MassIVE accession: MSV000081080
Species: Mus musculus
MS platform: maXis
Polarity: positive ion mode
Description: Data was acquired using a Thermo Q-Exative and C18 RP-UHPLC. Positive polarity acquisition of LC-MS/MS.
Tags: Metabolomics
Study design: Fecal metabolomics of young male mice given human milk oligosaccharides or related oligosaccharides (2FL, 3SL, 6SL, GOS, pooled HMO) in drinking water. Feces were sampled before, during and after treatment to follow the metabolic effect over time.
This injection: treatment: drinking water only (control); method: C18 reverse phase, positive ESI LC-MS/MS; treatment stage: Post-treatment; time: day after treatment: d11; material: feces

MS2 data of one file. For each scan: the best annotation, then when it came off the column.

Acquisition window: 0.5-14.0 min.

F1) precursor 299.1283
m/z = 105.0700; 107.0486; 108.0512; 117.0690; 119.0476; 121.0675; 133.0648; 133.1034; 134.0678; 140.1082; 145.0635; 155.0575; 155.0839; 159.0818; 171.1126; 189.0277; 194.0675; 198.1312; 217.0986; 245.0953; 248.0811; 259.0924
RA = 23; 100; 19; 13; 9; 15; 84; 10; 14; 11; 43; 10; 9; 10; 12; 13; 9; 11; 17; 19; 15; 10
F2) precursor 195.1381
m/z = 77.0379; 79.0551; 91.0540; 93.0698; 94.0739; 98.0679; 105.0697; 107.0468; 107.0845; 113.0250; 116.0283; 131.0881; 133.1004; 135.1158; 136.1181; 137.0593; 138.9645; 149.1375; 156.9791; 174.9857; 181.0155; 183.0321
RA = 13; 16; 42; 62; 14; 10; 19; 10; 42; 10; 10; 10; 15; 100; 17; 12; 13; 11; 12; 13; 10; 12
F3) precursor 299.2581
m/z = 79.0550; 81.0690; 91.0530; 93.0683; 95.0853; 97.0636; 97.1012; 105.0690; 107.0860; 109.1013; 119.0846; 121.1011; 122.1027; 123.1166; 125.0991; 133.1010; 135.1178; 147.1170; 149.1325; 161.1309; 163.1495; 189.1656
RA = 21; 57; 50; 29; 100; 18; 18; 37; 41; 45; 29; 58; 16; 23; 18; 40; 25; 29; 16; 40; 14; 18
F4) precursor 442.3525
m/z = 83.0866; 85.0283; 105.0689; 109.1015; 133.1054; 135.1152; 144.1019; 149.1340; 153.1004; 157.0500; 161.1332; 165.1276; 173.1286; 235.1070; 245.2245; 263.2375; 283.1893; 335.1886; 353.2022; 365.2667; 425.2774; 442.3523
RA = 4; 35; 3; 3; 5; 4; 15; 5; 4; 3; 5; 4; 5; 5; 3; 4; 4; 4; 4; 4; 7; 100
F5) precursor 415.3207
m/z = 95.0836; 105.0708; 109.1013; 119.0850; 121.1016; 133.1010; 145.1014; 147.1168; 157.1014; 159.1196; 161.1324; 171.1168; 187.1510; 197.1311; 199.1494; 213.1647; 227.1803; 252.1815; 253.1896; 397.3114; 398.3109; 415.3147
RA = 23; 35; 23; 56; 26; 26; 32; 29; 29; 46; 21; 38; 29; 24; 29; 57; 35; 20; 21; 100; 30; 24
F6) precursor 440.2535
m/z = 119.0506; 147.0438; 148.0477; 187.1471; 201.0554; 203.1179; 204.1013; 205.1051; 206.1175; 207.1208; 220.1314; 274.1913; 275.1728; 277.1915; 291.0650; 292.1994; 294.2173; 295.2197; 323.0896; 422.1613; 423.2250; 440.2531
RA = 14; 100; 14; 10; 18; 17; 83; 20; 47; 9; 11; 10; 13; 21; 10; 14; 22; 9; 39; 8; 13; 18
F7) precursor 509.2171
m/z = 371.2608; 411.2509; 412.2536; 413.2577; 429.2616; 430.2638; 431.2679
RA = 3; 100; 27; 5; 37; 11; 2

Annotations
F1 (299.1283): Composition C18H19O4+; not identified further. Eluted at 3.9 min.
Fragment ions: m/z 105.0700 C8H9+; m/z 107.0486 C7H7O+; m/z 117.0690 C9H9+; m/z 133.0648 C9H9O+; m/z 245.0953 C18H13O+
Candidates for C18H18O4 [M+H]+, with the chance of each: 0.23 Enterolactone, O=C1OCC(Cc2cccc(O)c2)C1Cc1cccc(O)c1; 0.04 3,4-bis[(4-hydroxyphenyl)methyl]oxolan-2-one, O=C1OCC(Cc2ccc(O)cc2)C1Cc1ccc(O)cc1; 0.73 not listed
F2 (195.1381): Composition C12H19O2+; not identified further. Eluted at 3.0 min.
Fragment ions: m/z 77.0379 C6H5+; m/z 79.0551 C6H7+; m/z 91.0540 C7H7+; m/z 93.0698 C7H9+; m/z 105.0697 C8H9+; m/z 107.0845 C8H11+; m/z 133.1004 C10H13+; m/z 135.1158 C10H15+; m/z 137.0593 C8H9O2+
Candidates for C12H18O2 [M+H]+, with the chance of each: 0.27 Myrtenyl acetate, CC(=O)OCC1=CCC2CC1C2(C)C; 0.12 C=C(C)C1CC=C(C)C(OC(C)=O)C1; 0.03 COC(=O)C12C=CCCC1CC(C)C2; 0.58 not listed
F3 (299.2581): Composition C18H35O3+; not identified further. Eluted at 6.7 min.
Fragment ions: m/z 79.0550 C6H7+; m/z 81.0690 C6H9+; m/z 95.0853 C7H11+; m/z 97.1012 C7H13+; m/z 105.0690 C8H9+; m/z 107.0860 C8H11+; m/z 109.1013 C8H13+; m/z 119.0846 C9H11+; m/z 121.1011 C9H13+; m/z 123.1166 C9H15+; m/z 133.1010 C10H13+; m/z 135.1178 C10H15+; m/z 147.1170 C11H15+; m/z 149.1325 C11H17+
F4 (442.3525): CAR 18:1;O, C25H47NO5, [M+H]+; acylcarnitine by its class-specific fragments. Eluted at 5.6 min.
Fragment ions: m/z 85.0283 C4H5O2+; m/z 105.0689 C8H9+; m/z 109.1015 C8H13+; m/z 144.1019 C7H14NO2+; m/z 157.0500 C7H9O4+; m/z 161.1332 C12H17+; m/z 165.1276 C11H17O+; m/z 263.2375 C18H31O+; m/z 283.1893 C16H27O4+; m/z 365.2667 C22H37O4+; m/z 442.3523 C25H48NO5+ precursor
F5 (415.3207): Composition C27H43O3+; not identified further. Likely class: Steroids and steroid derivatives. Eluted at 5.3 min.
Fragment ions: m/z 105.0708 C8H9+; m/z 109.1013 C8H13+; m/z 119.0850 C9H11+; m/z 121.1016 C9H13+; m/z 133.1010 C10H13+; m/z 145.1014 C11H13+; m/z 147.1168 C11H15+; m/z 157.1014 C12H13+; m/z 161.1324 C12H17+; m/z 171.1168 C13H15+; m/z 213.1647 C16H21+; m/z 227.1803 C17H23+; m/z 397.3114 C27H41O2+
F6 (440.2535): Likely formula C25H33N3O4 ([M+H]+, ion C25H34N3O4+). Eluted at 3.3 min.
Fragment ions: m/z 147.0438 C9H7O2+; m/z 187.1471 C14H19+; m/z 201.0554 C12H9O3+; m/z 203.1179 C12H15N2O+; m/z 204.1013 C12H14NO2+; m/z 206.1175 C12H16NO2+; m/z 274.1913 C16H24N3O+; m/z 277.1915 C16H25N2O2+; m/z 294.2173 C16H28N3O2+; m/z 440.2531 C25H34N3O4+ precursor
Candidates for C25H33N3O4 [M+H]+, with the chance of each: 0.09 O=C(C=Cc1ccc(O)cc1)NCCCNCCCCNC(=O)CCc1ccc(O)cc1 (in silico); 0.03 NCCCCN(CCCNC(=O)C=Cc1ccc(O)cc1)C(=O)CCc1ccc(O)cc1 (in silico); 0.88 not listed
F7 (509.2171): Likely formula C24H38O8S ([M+Na]+, ion C24H38NaO8S+). Eluted at 4.5 min.
Fragment ions: m/z 411.2509 C24H36NaO4+; m/z 429.2616 C24H38NaO5+
Candidates for C24H38O8S [M+Na]+, with the chance of each: 0.13 CC(CCC(=O)O)C1CCC2C3C(O)CC4CC(OS(=O)(=O)O)CCC4(C)C3CC(=O)C12C (in silico); 0.13 CC(CCC(=O)O)C1CCC2C3C(OS(=O)(=O)O)CC4CC(=O)CCC4(C)C3CC(O)C12C; 0.03 CC(CCC(=O)O)C1CCC2C3C(=O)CC4CC(O)CCC4(C)C3CC(OS(=O)(=O)O)C12C (in silico); 0.71 not listed
